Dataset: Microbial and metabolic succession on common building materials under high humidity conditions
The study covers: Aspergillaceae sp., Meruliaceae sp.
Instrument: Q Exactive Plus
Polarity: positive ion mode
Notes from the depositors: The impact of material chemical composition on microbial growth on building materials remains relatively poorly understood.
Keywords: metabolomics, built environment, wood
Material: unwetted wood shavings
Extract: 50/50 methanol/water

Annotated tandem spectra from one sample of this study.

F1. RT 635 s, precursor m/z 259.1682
81.0700 / 173 = C6H9+
95.0851 / 335 = C7H11+
105.0697 / 268 = C8H9+
107.0851 / 129 = C8H11+
109.1009 / 278 = C8H13+
119.0849 / 118 = C9H11+
121.1008 / 121 = C9H13+
123.1164 / 293 = C9H15+
131.0855 / 232 = C10H11+
133.1005 / 135 = C10H13+
135.0801 / 123 = C9H11O+
135.1164 / 118 = C10H15+
143.0853 / 236 = C11H11+
145.1011 / 249 = C11H13+
147.1167 / 124 = C11H15+
149.1320 / 126 = C11H17+
159.1161 / 276 = C12H15+
163.0751 / 252 = C10H11O2+ loss of C7H12
171.0803 / 229 = C12H11O+ loss of C5H12O
171.1162 / 134 = C13H15+ loss of C4H8O2
175.0755 / 147 = C11H11O2+ loss of C6H12
183.1165 / 137 = C14H15+ loss of C3H8O2
189.0908 / 240 = C12H13O2+ loss of C5H10
199.1477 / 142 = C15H19+ loss of C2H4O2
213.1637 / 366 = C16H21+ loss of CH2O2
241.1584 / 400 = C17H21O+ loss of H2O
241.1936 / 270
259.1688 / 999 = precursor
What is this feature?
The ion is C17H23O2+. Estimated probability 0.96.

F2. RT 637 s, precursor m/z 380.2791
81.0697 / 96 = C6H9+
95.0854 / 151 = C7H11+
105.0697 / 81 = C8H9+
107.0854 / 228 = C8H11+
109.1011 / 124 = C8H13+
119.0857 / 87 = C9H11+
121.1009 / 163 = C9H13+
123.1164 / 125 = C9H15+
131.0850 / 131 = C10H11+
133.1011 / 168 = C10H13+
135.1167 / 96 = C10H15+
145.1007 / 215 = C11H13+
147.1166 / 161 = C11H15+
157.1013 / 100 = C12H13+
159.1167 / 137 = C12H15+
161.1322 / 107 = C12H17+
171.1171 / 78 = C13H15+
173.1325 / 151 = C13H17+
185.1318 / 130 = C14H17+
197.1329 / 97 = C15H17+
199.1483 / 81 = C15H19+
211.1484 / 120
225.1641 / 101
255.2102 / 150 = C19H27+
267.2102 / 356 = C20H27+
285.2209 / 999 = C20H29O+ loss of C2H9NO3
286.2243 / 95
339.1941 / 163
Identity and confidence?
C22H38NO4+; most likely C22H34O4 as [M+NH4]+. No structure assigned. Estimated probability 0.98.

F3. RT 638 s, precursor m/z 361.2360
75.0259 / 739
81.0697 / 164 = C6H9+
93.0698 / 121 = C7H9+
95.0853 / 144 = C7H11+
107.0854 / 134 = C8H11+
109.1011 / 153 = C8H13+
117.0729 / 123
118.0316 / 124
121.1011 / 104 = C9H13+
123.1168 / 168 = C9H15+
131.0853 / 95 = C10H11+
145.1010 / 101 = C11H13+
147.0802 / 111 = C10H11O+
147.1166 / 104 = C11H15+
161.0959 / 101 = C11H13O+
161.1325 / 97 = C12H17+
163.0752 / 108 = C10H11O2+
199.1484 / 141 = C15H19+
201.1278 / 65 = C14H17O+
227.1433 / 145 = C16H19O+
241.1591 / 122 = C17H21O+
255.2109 / 128 = C19H27+
256.2092 / 164
283.2051 / 999 = C20H27O+ loss of C2H6O3
284.2080 / 128
285.2213 / 143 = C20H29O+ loss of C2H4O3
301.2162 / 680 = C20H29O2+ loss of C2H4O2
361.2339 / 391 = precursor
Identity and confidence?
C22H33O4+; most likely C22H32O4 as [M+H]+. No structure assigned. Estimated probability 0.92.

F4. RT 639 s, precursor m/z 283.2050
81.0694 / 121 = C6H9+
95.0851 / 126 = C7H11+
99.0436 / 83
109.1007 / 79 = C8H13+
123.1169 / 144 = C9H15+
147.0802 / 139 = C10H11O+
157.1008 / 183 = C12H13+
169.1002 / 76 = C13H13+
171.0793 / 87 = C12H11O+
171.1163 / 125 = C13H15+
173.1322 / 79 = C13H17+
181.1008 / 86 = C14H13+
183.1162 / 87 = C14H15+
185.1321 / 99 = C14H17+ loss of C6H10O
186.2208 / 117
187.1114 / 108 = C13H15O+ loss of C7H12
195.1156 / 140 = C15H15+ loss of C5H12O
197.1319 / 173 = C15H17+ loss of C5H10O
199.1114 / 90 = C14H15O+ loss of C6H12
199.1474 / 118 = C15H19+ loss of C5H8O
209.1322 / 72 = C16H17+ loss of C4H10O
213.1271 / 240 = C15H17O+ loss of C5H10
223.1476 / 196 = C17H19+ loss of C3H8O
225.1637 / 79 = C17H21+ loss of C3H6O
227.1429 / 127 = C16H19O+ loss of C4H8
241.1578 / 248 = C17H21O+ loss of C3H6
265.1954 / 152 = C20H25+ loss of H2O
283.2048 / 999 = precursor
What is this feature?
The ion is C20H27O+. Estimated probability 1.00.

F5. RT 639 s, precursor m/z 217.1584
83.0489 / 40 = C5H7O+
111.0436 / 90
133.1011 / 148 = C10H13+ loss of C5H8O
143.0854 / 50 = C11H11+ loss of C4H10O
155.0699 / 176
161.0957 / 999 = C11H13O+ loss of C4H8
162.0990 / 78
173.0806 / 170
217.1581 / 86 = precursor
Identity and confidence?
The ion is C15H21O+. Estimated probability 1.00.

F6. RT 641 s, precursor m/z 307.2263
81.0696 / 341 = C6H9+
93.0695 / 264 = C7H9+
95.0852 / 616 = C7H11+
105.0696 / 212 = C8H9+
107.0855 / 381 = C8H11+
109.1010 / 349 = C8H13+
119.0850 / 327 = C9H11+
121.1010 / 310 = C9H13+
123.1163 / 457 = C9H15+
133.1011 / 257 = C10H13+
135.1166 / 235 = C10H15+
145.1010 / 225 = C11H13+
147.1163 / 364 = C11H15+
149.1323 / 340 = C11H17+
159.1165 / 238 = C12H15+
161.1319 / 201 = C12H17+
175.1481 / 195 = C13H19+
187.1475 / 205 = C14H19+
189.1631 / 190 = C14H21+
203.1791 / 416 = C15H23+
213.1638 / 211 = C16H21+ loss of C3H10O3
231.1735 / 179 = C16H23O+ loss of C3H8O2
233.1534 / 233 = C15H21O2+ loss of C4H10O
247.1690 / 190 = C16H23O2+ loss of C3H8O
255.2103 / 265
271.2046 / 247 = C19H27O+ loss of 2 H2O
289.2149 / 583 = C19H29O2+ loss of H2O
291.1944 / 999 = C18H27O3+ loss of CH4
Best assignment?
C19H31O3+; most likely C19H30O3 as [M+H]+. No structure assigned. Estimated probability 0.85.
Candidates for C19H30O3 [M+H]+, with the chance of each: Oxandrolone, CC12COC(=O)CC1CCC1C2CCC2(C)C1CCC2(C)O: 0.44; none of these: 0.56

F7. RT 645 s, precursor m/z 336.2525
81.0698 / 198 = C6H9+
93.0697 / 181 = C7H9+
95.0853 / 350 = C7H11+
105.0696 / 105 = C8H9+
107.0853 / 219 = C8H11+
109.1009 / 275 = C8H13+
111.0438 / 391 = C6H7O2+
119.0853 / 351 = C9H11+
121.1008 / 305 = C9H13+
123.1166 / 504 = C9H15+
133.1009 / 145 = C10H13+
135.1164 / 257 = C10H15+
145.1008 / 145 = C11H13+
147.1161 / 189 = C11H15+
149.1322 / 241 = C11H17+
161.1320 / 167 = C12H17+
163.1118 / 141 = C11H15O+
163.1480 / 110 = C12H19+
181.1217 / 192 = C11H17O2+
187.1480 / 109 = C14H19+
189.1632 / 189 = C14H21+
191.1790 / 490 = C14H23+
203.1791 / 284 = C15H23+
255.2103 / 267 = C19H27+ loss of CH7NO3
273.2204 / 129 = C19H29O+ loss of CH5NO2
283.2039 / 280
301.2151 / 999 = C20H29O2+ loss of H2O + NH3
319.2258 / 201 = C20H31O3+ loss of NH3
What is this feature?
The ion is C20H34NO3+. Estimated probability 1.00.

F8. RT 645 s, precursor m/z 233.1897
95.0852 / 78 = C7H11+
105.0696 / 104 = C8H9+
107.0854 / 42 = C8H11+
119.0855 / 77 = C9H11+
131.0855 / 40 = C10H11+
145.0643 / 226
145.1012 / 126 = C11H13+ loss of C5H12O
147.1167 / 90 = C11H15+ loss of C5H10O
155.0701 / 104
159.1164 / 309 = C12H15+ loss of C4H10O
173.0813 / 148
173.1316 / 154 = C13H17+ loss of C3H8O
187.0749 / 111
187.1482 / 45 = C14H19+ loss of C2H6O
215.0694 / 177
215.1791 / 999 = C16H23+ loss of H2O
216.1833 / 71
217.1066 / 330
233.1898 / 396 = precursor
What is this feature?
The ion is C16H25O+. Estimated probability 1.00.

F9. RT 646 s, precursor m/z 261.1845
81.0697 / 270 = C6H9+
85.0645 / 473 = C5H9O+
95.0853 / 319 = C7H11+
105.0697 / 186 = C8H9+
107.0855 / 102 = C8H11+
109.1012 / 360 = C8H13+
113.9635 / 161
119.0857 / 266 = C9H11+
121.1012 / 246 = C9H13+
123.1167 / 545 = C9H15+
131.0854 / 216 = C10H11+
133.1013 / 196 = C10H13+
135.1170 / 164 = C10H15+
145.1012 / 186 = C11H13+
147.1168 / 225 = C11H15+
149.1328 / 168 = C11H17+
159.1172 / 176 = C12H15+
163.1475 / 111 = C12H19+ loss of C5H6O2
169.1012 / 266
173.0966 / 173 = C12H13O+ loss of C5H12O
185.1329 / 185 = C14H17+ loss of C3H8O2
187.1482 / 183 = C14H19+ loss of C3H6O2
201.1639 / 179 = C15H21+ loss of C2H4O2
215.1794 / 105 = C16H23+ loss of CH2O2
225.1637 / 265 = C17H21+ loss of 2 H2O
243.1731 / 332 = C17H23O+ loss of H2O
243.2103 / 450
261.1852 / 999 = precursor
Identity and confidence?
The ion is C17H25O2+. Estimated probability 0.99.

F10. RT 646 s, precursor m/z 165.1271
59.0491 / 249 = C3H7O+
73.0647 / 999 = C4H9O+ loss of C7H8
81.0697 / 81 = C6H9+ loss of C5H8O
95.0491 / 76 = C6H7O+ loss of C5H10
97.1011 / 130 = C7H13+ loss of C4H4O
105.0699 / 100 = C8H9+ loss of C3H8O
106.9431 / 58
107.0855 / 100 = C8H11+ loss of C3H6O
109.1015 / 88 = C8H13+ loss of C3H4O
119.0855 / 70 = C9H11+ loss of C2H6O
121.0651 / 53 = C8H9O+ loss of C3H8
121.1016 / 55 = C9H13+ loss of C2H4O
124.9558 / 110
133.0640 / 66
136.8584 / 51
142.9666 / 264
147.0439 / 225
147.1172 / 124 = C11H15+ loss of H2O
165.1272 / 267 = precursor
What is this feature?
The ion is C11H17O+. Estimated probability 1.00.

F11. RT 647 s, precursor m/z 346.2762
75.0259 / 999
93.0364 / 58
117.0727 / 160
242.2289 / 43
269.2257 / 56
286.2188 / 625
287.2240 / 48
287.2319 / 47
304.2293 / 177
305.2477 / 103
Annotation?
No annotation.

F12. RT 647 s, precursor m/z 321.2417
81.0697 / 141 = C6H9+
93.0698 / 101 = C7H9+
95.0852 / 232 = C7H11+
107.0853 / 131 = C8H11+
109.1010 / 270 = C8H13+
119.0854 / 134 = C9H11+
121.1010 / 128 = C9H13+
123.1165 / 481 = C9H15+
133.1009 / 185 = C10H13+
135.1165 / 105 = C10H15+
145.1010 / 94 = C11H13+
147.0802 / 116 = C10H11O+
147.1163 / 135 = C11H15+
149.0955 / 105 = C10H13O+
149.1321 / 143 = C11H17+
161.1318 / 110 = C12H17+
165.0907 / 143 = C10H13O2+
173.1322 / 100 = C13H17+
175.1473 / 91 = C13H19+
187.1479 / 130 = C14H19+
189.1268 / 85 = C13H17O+
203.1425 / 139 = C14H19O+
257.2257 / 169 = C19H29+ loss of CH2O2 + H2O
261.2203 / 84 = C18H29O+ loss of C2H4O2
267.2103 / 132 = C20H27+ loss of 3 H2O
285.2205 / 383 = C20H29O+ loss of 2 H2O
303.2310 / 999 = C20H31O2+ loss of H2O
304.2336 / 125
Identity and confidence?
The ion is C20H33O3+. Estimated probability 1.00.

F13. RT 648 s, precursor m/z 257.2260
75.0256 / 65
76.0749 / 78
81.0695 / 326 = C6H9+
83.0852 / 66 = C6H11+
93.0698 / 87 = C7H9+
95.0851 / 141 = C7H11+
105.0697 / 124 = C8H9+
107.0851 / 214 = C8H11+
109.1009 / 341 = C8H13+
119.0851 / 103 = C9H11+
121.1011 / 94 = C9H13+
123.1165 / 340 = C9H15+
131.0853 / 239 = C10H11+
133.1006 / 116 = C10H13+
135.1162 / 319 = C10H15+
145.1011 / 137 = C11H13+
147.1163 / 261 = C11H15+
149.1318 / 81 = C11H17+
157.1000 / 66 = C12H13+
159.1170 / 81 = C12H15+ loss of C7H14
161.1325 / 344 = C12H17+ loss of C7H12
173.1318 / 120 = C13H17+ loss of C6H12
175.1478 / 292 = C13H19+ loss of C6H10
187.1485 / 244 = C14H19+ loss of C5H10
199.1779 / 62
201.1637 / 270 = C15H21+ loss of C4H8
215.1788 / 87 = C16H23+ loss of C3H6
257.2256 / 999 = precursor
Which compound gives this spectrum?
The ion is C19H29+. Estimated probability 1.00. May be an in-source fragment of F12.

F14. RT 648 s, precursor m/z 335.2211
81.0698 / 125 = C6H9+
95.0854 / 212 = C7H11+
105.0697 / 67 = C8H9+
107.0854 / 78 = C8H11+
109.1011 / 112 = C8H13+
111.0439 / 66 = C6H7O2+
119.0854 / 122 = C9H11+
121.1010 / 87 = C9H13+
123.1165 / 176 = C9H15+
133.1010 / 83 = C10H13+
145.1010 / 61 = C11H13+
147.1168 / 63 = C11H15+
149.1319 / 84 = C11H17+
161.1321 / 65 = C12H17+
187.1478 / 130 = C14H19+
189.1633 / 90 = C14H21+
205.1582 / 82 = C14H21O+
215.1428 / 269 = C15H19O+
233.1533 / 999 = C15H21O2+
234.1568 / 122
271.2051 / 80 = C19H27O+ loss of CH2O2 + H2O
283.2047 / 80
289.2145 / 71
299.2002 / 133 = C20H27O2+ loss of 2 H2O
301.2154 / 297
317.2118 / 113 = C20H29O3+ loss of H2O
319.2269 / 64
335.2211 / 62 = precursor
Annotation?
The ion is C20H31O4+. Estimated probability 1.00.

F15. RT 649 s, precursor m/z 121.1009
79.0541 / 378 = C6H7+ loss of C3H6
93.0699 / 999 = C7H9+ loss of C2H4
105.0329 / 97
121.1010 / 555 = precursor
Annotation?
The ion is C9H13+. Possibly formed in the source. Estimated probability 0.99.

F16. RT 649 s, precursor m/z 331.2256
75.0259 / 309
77.0228 / 413 = C2H5O3+
81.0697 / 236 = C6H9+
91.0541 / 333 = C7H7+
95.0854 / 378 = C7H11+
109.1010 / 369 = C8H13+
149.0595 / 963 = C9H9O2+
201.0908 / 178 = C13H13O2+
205.1227 / 200 = C13H17O2+
215.1066 / 195 = C14H15O2+
217.1221 / 340 = C14H17O2+
219.1016 / 420 = C13H15O3+
219.1374 / 421 = C14H19O2+
225.1268 / 288
229.1224 / 457 = C15H17O2+
231.1385 / 315 = C15H19O2+
233.1173 / 244 = C14H17O3+ loss of C7H14
233.1902 / 229 = C16H25O+ loss of C5H6O2
235.1328 / 618 = C14H19O3+ loss of C7H12
239.1429 / 505
243.1374 / 999 = C16H19O2+ loss of C5H12O
257.1531 / 483 = C17H21O2+ loss of C4H10O
270.1617 / 235 = C18H22O2+•
271.1678 / 433
271.2414 / 517
281.1898 / 343 = C20H25O+ loss of CH6O2
313.2151 / 720 = C21H29O2+ loss of H2O
331.2247 / 313 = precursor
Identity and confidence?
The ion is C21H31O3+. Estimated probability 0.96.

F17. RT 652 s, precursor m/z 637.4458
95.0855 / 47 = C7H11+
147.0803 / 160 = C10H11O+
161.1339 / 42
285.2213 / 124 = C20H29O+
299.2011 / 55 = C20H27O2+
301.2163 / 50 = C20H29O2+
303.2316 / 999 = C20H31O2+
304.2355 / 113
317.2087 / 142
Annotation?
The ion is C40H61O6+. Estimated probability 0.96.

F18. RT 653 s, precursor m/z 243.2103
81.0697 / 246 = C6H9+
91.0543 / 83 = C7H7+
93.0698 / 131 = C7H9+
95.0855 / 363 = C7H11+
105.0699 / 278 = C8H9+
107.0851 / 122 = C8H11+
109.1011 / 115 = C8H13+
113.9636 / 97
115.9638 / 274
117.9597 / 140
119.0855 / 203 = C9H11+
121.1009 / 69 = C9H13+
123.1166 / 77 = C9H15+
131.0858 / 102 = C10H11+
133.1011 / 154 = C10H13+
135.1169 / 320 = C10H15+
145.1011 / 139 = C11H13+ loss of C7H14
147.0806 / 67
147.1162 / 292 = C11H15+ loss of C7H12
149.1330 / 130 = C11H17+ loss of C7H10
159.1169 / 103 = C12H15+ loss of C6H12
161.1323 / 296 = C12H17+ loss of C6H10
169.1004 / 67
173.1328 / 321 = C13H17+ loss of C5H10
187.1482 / 252 = C14H19+ loss of C4H8
200.2010 / 75
201.2044 / 260
243.2102 / 999 = precursor
Annotation?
The ion is C18H27+. Estimated probability 1.00.

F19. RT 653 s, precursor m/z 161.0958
75.0258 / 189
76.0713 / 26
80.0987 / 24
81.0695 / 53 = C6H9+ loss of C5H4O
91.0539 / 58 = C7H7+ loss of C4H6O
92.0523 / 120
105.0697 / 376 = C8H9+ loss of C3H4O
117.0698 / 42 = C9H9+ loss of C2H4O
118.0319 / 254
119.0856 / 199 = C9H11+ loss of C2H2O
131.0490 / 45 = C9H7O+ loss of C2H6
133.0648 / 223 = C9H9O+ loss of C2H4
133.1008 / 284 = C10H13+ loss of CO
146.0726 / 41 = C10H10O+•
153.1302 / 27
161.0958 / 999 = precursor
What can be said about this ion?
The ion is C11H13O+. Estimated probability 0.99.
Candidates for C11H14O2 [M+H-H2O]+, with the chance of each: 2-Ethoxy-5-(1-propenyl)phenol, CC=Cc1ccc(OCC)c(O)c1: 0.09; Ethyl 3-phenylpropionate, CCOC(=O)CCc1ccccc1: 0.04; 4-ethoxy-2,3-dihydro-1H-inden-1-ol, CCOc1cccc2c1CCC2O: 0.04; none of these: 0.83

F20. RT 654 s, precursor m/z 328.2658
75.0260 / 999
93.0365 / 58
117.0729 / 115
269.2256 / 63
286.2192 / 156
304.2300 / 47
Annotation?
Unknown.

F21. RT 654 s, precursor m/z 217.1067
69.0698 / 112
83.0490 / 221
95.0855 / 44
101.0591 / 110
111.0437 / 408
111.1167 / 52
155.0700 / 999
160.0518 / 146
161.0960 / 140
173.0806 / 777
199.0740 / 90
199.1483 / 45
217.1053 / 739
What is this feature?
Unknown.

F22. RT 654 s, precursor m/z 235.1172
55.0543 / 561 = C4H7+
63.0077 / 209 = CH3O3+
73.0646 / 169 = C4H9O+
81.0334 / 483 = C5H5O+
81.0693 / 107 = C6H9+
89.0598 / 160 = C4H9O2+
93.0698 / 108 = C7H9+
101.0595 / 183 = C5H9O2+
107.0854 / 171 = C8H11+
109.1008 / 146 = C8H13+
117.0547 / 999 = C5H9O3+
119.0861 / 126 = C9H11+
133.1010 / 156
135.0801 / 106 = C9H11O+
147.1162 / 212
155.0705 / 221 = C8H11O3+ loss of C2H8O3
161.0965 / 227
163.0752 / 123 = C10H11O2+ loss of H8O4
173.0811 / 541 = C8H13O4+ loss of C2H6O2
175.1483 / 191
177.0903 / 107
179.1067 / 181
189.1633 / 421
193.0499 / 161
216.1825 / 117
217.1062 / 904 = C10H17O5+ loss of H2O
217.1585 / 175
217.1946 / 113
What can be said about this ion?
C10H19O6+; most likely C10H18O6 as [M+H]+. No structure assigned. Estimated probability 0.73.
